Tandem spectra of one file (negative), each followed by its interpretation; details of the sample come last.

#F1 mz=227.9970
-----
92.0510;3
105.0227;1
120.0457;14 = C7H6NO- (CO4S lost)
146.0244;3
147.0326;4
148.0403;100 = C8H6NO2- (SO3 lost)
149.0435;8
150.0442;2
188.9039;1
227.9980;10 = C8H6NO5S- precursor
-----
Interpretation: Ion C8H6NO5S-, likely [M-H]- of C8H7NO5S; structure open. RT = 63 s Collision energy 15.
Candidates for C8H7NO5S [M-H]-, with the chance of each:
(2-oxo-1,3-dihydroindol-5-yl) hydrogen sulfate, O=C1Cc2cc(OS(=O)(=O)O)ccc2N1: 0.22
(5-hydroxy-1H-indol-6-yl) hydrogen sulfate, O=S(=O)(O)Oc1cc2[nH]ccc2cc1O: 0.07
O=C1Cc2ccc(OS(=O)(=O)O)cc2N1 (in silico): 0.04
other: 0.67

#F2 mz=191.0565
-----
83.0502;4 = C5H7O- (C2H4O5 lost)
85.0298;18 = C4H5O2- (C3H6O4 lost)
87.0092;3 = C3H3O3- (C4H8O3 lost)
93.0346;11 = C6H5O- (CH6O5 lost)
108.0217;3
109.0296;6 = C6H5O2- (CH6O4 lost)
127.0399;10 = C6H7O3- (CH2O2 + H2O lost)
171.0318;6
173.0461;4 = C7H9O5- (H2O lost)
191.0565;100 = C7H11O6- precursor
-----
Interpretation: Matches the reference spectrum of Quinic acid. Formula C7H12O6, ion [M-H]-, structure O=C(O)C1(O)CC(O)C(O)C(O)C1. Class: Organic oxygen compounds / Organooxygen compounds. RT = 44 s Collision energy 15.

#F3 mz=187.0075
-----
79.9567;17
107.0512;100 = C7H7O- (SO3 lost)
144.8927;18
144.8981;18
-----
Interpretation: Ion C7H7O4S-, likely [M-H]- of C7H8O4S; structure open. Class: Organic sulfuric acids and derivatives. RT = 33 s Collision energy 15.
Candidates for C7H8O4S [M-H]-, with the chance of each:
p-Cresol sulfate, Cc1ccc(OS(=O)(=O)O)cc1: 0.20
(3-methylphenyl) hydrogen sulfate, Cc1cccc(OS(=O)(=O)O)c1: 0.08
o-cresol sulfate, Cc1ccccc1OS(=O)(=O)O: 0.07
other: 0.65

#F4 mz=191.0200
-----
67.0186;6 = C4H3O- (C2H4O6 lost)
79.9570;3
85.0293;15 = C4H5O2- (C2H2O5 lost)
87.0087;26 = C3H3O3- (C3H4O4 lost)
96.9598;3
111.0090;100 = C5H3O3- (CH4O4 lost)
112.0125;2
113.0245;4
185.9504;2
191.0165;2
-----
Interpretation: Best structure, with high confidence: Citric acid, O=C(O)CC(O)(CC(=O)O)C(=O)O (C6H8O7, [M-H]-). Class: Carboxylic acids and derivatives. RT = 52 s Collision energy 15.
Candidates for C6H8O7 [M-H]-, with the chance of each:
Citric acid, O=C(O)CC(O)(CC(=O)O)C(=O)O: 0.91
other: 0.09

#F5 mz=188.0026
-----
85.0282;31 = C4H5O2- (C2HNO2S lost)
87.0110;72
89.0063;33 = C3H5OS- (C3HNO3 lost)
107.0495;69
108.0213;97
108.0457;100 = C6H6NO- (SO3 lost)
109.0300;66 = C6H5O2- (HNO2S lost)
111.0093;62 = C5H3O3- (CH3NOS lost)
143.8980;30
-----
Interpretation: Ion C6H6NO4S-, likely [M-H]- of C6H7NO4S; structure open. RT = 89 s Collision energy 15.
Candidates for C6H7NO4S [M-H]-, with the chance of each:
2-aminophenol-4-sulfonic acid, Nc1cc(S(=O)(=O)O)ccc1O: 0.14
other: 0.86

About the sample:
Mass spectrometer: Waters SYNAPT G2-S
